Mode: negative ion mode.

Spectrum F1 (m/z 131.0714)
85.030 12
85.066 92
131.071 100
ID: Ion formula C6H11O3-; adduct and structure open.
Assigned peaks: 131.071 C6H11O3- precursor; 85.066 C5H9O- loss of CH2O2; 85.030 C4H5O2- loss of C2H6O

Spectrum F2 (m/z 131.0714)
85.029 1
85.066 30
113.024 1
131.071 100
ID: Ion formula C6H11O3-; adduct and structure open.
Assigned peaks: 131.071 C6H11O3- precursor; 85.066 C5H9O- loss of CH2O2; 85.029 C4H5O2- loss of C2H6O

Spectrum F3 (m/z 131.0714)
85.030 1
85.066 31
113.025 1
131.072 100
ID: Ion formula C6H11O3-; adduct and structure open.
Assigned peaks: 131.072 C6H11O3- precursor; 85.066 C5H9O- loss of CH2O2

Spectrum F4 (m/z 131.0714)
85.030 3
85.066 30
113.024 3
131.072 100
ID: Ion formula C6H11O3-; adduct and structure open.
Assigned peaks: 131.072 C6H11O3- precursor; 85.066 C5H9O- loss of CH2O2; 85.030 C4H5O2- loss of C2H6O

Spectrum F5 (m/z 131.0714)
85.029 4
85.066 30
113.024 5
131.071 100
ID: Ion formula C6H11O3-; adduct and structure open.
Assigned peaks: 131.071 C6H11O3- precursor; 85.066 C5H9O- loss of CH2O2; 85.029 C4H5O2- loss of C2H6O

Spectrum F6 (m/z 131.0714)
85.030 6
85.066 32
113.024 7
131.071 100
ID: Ion formula C6H11O3-; adduct and structure open.
Assigned peaks: 131.071 C6H11O3- precursor; 85.066 C5H9O- loss of CH2O2; 85.030 C4H5O2- loss of C2H6O

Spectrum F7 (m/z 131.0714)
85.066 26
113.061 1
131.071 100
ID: Ion formula C6H11O3-; adduct and structure open.
Assigned peaks: 131.071 C6H11O3- precursor; 85.066 C5H9O- loss of CH2O2

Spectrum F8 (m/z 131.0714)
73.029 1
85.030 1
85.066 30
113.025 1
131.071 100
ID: Ion formula C6H11O3-; adduct and structure open.
Assigned peaks: 131.071 C6H11O3- precursor; 85.066 C5H9O- loss of CH2O2; 85.030 C4H5O2- loss of C2H6O; 73.029 C3H5O2- loss of C3H6O

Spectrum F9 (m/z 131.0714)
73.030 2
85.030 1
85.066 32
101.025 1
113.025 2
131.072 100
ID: Ion formula C6H11O3-; adduct and structure open.
Assigned peaks: 131.072 C6H11O3- precursor; 101.025 C4H5O3- loss of C2H6; 85.066 C5H9O- loss of CH2O2; 85.030 C4H5O2- loss of C2H6O; 73.030 C3H5O2- loss of C3H6O

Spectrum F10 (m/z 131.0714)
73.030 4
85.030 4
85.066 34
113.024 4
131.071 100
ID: Ion formula C6H11O3-; adduct and structure open.
Assigned peaks: 131.071 C6H11O3- precursor; 85.066 C5H9O- loss of CH2O2; 85.030 C4H5O2- loss of C2H6O; 73.030 C3H5O2- loss of C3H6O

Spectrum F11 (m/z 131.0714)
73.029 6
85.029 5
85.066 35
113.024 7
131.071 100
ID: Ion formula C6H11O3-; adduct and structure open.
Assigned peaks: 131.071 C6H11O3- precursor; 85.066 C5H9O- loss of CH2O2; 85.029 C4H5O2- loss of C2H6O; 73.029 C3H5O2- loss of C3H6O

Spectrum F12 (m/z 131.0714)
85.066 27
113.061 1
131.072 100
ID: Ion formula C6H11O3-; adduct and structure open. Class: Fatty Acyls.
Assigned peaks: 131.072 C6H11O3- precursor; 85.066 C5H9O- loss of CH2O2

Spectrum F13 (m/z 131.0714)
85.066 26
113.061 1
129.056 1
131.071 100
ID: Ion formula C6H11O3-; adduct and structure open. Class: Fatty Acyls.
Assigned peaks: 131.071 C6H11O3- precursor; 85.066 C5H9O- loss of CH2O2

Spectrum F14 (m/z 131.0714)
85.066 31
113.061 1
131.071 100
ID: Ion formula C6H11O3-; adduct and structure open. Class: Fatty Acyls.
Assigned peaks: 131.071 C6H11O3- precursor; 85.066 C5H9O- loss of CH2O2

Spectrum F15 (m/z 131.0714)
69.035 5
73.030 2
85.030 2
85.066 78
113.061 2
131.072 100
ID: Ion formula C6H11O3-; adduct and structure open.
Assigned peaks: 131.072 C6H11O3- precursor; 85.066 C5H9O- loss of CH2O2; 69.035 C4H5O- loss of C2H6O2

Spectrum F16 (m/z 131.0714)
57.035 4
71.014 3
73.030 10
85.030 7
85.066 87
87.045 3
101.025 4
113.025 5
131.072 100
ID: Ion formula C6H11O3-; adduct and structure open.
Assigned peaks: 131.072 C6H11O3- precursor; 101.025 C4H5O3- loss of C2H6; 85.066 C5H9O- loss of CH2O2; 85.030 C4H5O2- loss of C2H6O; 73.030 C3H5O2- loss of C3H6O; 57.035 C3H5O- loss of C3H6O2

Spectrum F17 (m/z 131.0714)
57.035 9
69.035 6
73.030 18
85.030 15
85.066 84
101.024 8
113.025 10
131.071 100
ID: Ion formula C6H11O3-; adduct and structure open.
Assigned peaks: 131.071 C6H11O3- precursor; 101.024 C4H5O3- loss of C2H6; 85.066 C5H9O- loss of CH2O2; 85.030 C4H5O2- loss of C2H6O; 73.030 C3H5O2- loss of C3H6O; 69.035 C4H5O- loss of C2H6O2; 57.035 C3H5O- loss of C3H6O2

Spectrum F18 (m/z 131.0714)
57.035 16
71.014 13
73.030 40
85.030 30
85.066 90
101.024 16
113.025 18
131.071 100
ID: Ion formula C6H11O3-; adduct and structure open.
Assigned peaks: 131.071 C6H11O3- precursor; 101.024 C4H5O3- loss of C2H6; 85.066 C5H9O- loss of CH2O2; 85.030 C4H5O2- loss of C2H6O; 73.030 C3H5O2- loss of C3H6O; 71.014 C3H3O2- loss of C3H8O; 57.035 C3H5O- loss of C3H6O2

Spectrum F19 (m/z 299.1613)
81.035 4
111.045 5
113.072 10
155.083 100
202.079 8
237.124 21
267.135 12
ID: Tentative composition C14H23N2O5-.
Assigned peaks: 267.135 C13H19N2O4- loss of CH4O; 237.124 C12H17N2O3- loss of C2H6O2; 155.083 C7H11N2O2-; 113.072 C5H9N2O-; 111.045 C6H7O2-; 81.035 C5H5O-

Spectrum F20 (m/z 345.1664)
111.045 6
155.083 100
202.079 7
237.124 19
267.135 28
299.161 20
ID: Ion formula C15H25N2O7-; adduct and structure open. Class: Carboxylic acids and derivatives.
Assigned peaks: 299.161 C14H23N2O5- loss of CH2O2; 267.135 C13H19N2O4- loss of C2H6O3; 237.124 C12H17N2O3-; 155.083 C7H11N2O2-; 111.045 C6H7O2-

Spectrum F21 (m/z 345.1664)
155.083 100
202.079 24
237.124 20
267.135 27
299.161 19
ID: Ion formula C15H25N2O7-; adduct and structure open.
Assigned peaks: 299.161 C14H23N2O5- loss of CH2O2; 267.135 C13H19N2O4- loss of C2H6O3; 237.124 C12H17N2O3-; 155.083 C7H11N2O2-

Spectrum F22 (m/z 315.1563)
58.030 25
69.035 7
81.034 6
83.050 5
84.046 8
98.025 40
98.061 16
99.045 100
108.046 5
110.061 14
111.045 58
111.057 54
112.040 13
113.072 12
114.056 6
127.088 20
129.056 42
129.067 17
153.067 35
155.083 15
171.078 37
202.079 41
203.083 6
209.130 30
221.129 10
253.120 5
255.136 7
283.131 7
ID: C14H23N2O6-; most likely C14H24N2O6 as [M-H]-. No structure assigned. Class: Carboxylic acids and derivatives.
Possible structures for C14H24N2O6 [M-H]- (probability): COC(=O)C(CCCN(O)C(=O)C=C(C)CCO)NC(C)=O (in silico) 10%; other 90%
Assigned peaks: 255.136 C12H19N2O4- loss of C2H4O2; 253.120 C12H17N2O4- loss of C2H6O2; 221.129 C12H17N2O2- loss of C2H6O4; 209.130 C11H17N2O2-; 171.078 C7H11N2O3-; 155.083 C7H11N2O2-; 153.067 C7H9N2O2-; 129.067 C5H9N2O2-; 129.056 C6H9O3-; 127.088 C6H11N2O-; 114.056 C5H8NO2-; 113.072 C5H9N2O-; 112.040 C5H6NO2-; 111.057 C5H7N2O-; 111.045 C6H7O2-; 110.061 C6H8NO-; 108.046 C6H6NO-; 99.045 C5H7O2-; 98.061 C5H8NO-; 98.025 C4H4NO2-; 84.046 C4H6NO-; 83.050 C5H7O-; 81.034 C5H5O-; 69.035 C4H5O-; 58.030 C2H4NO-
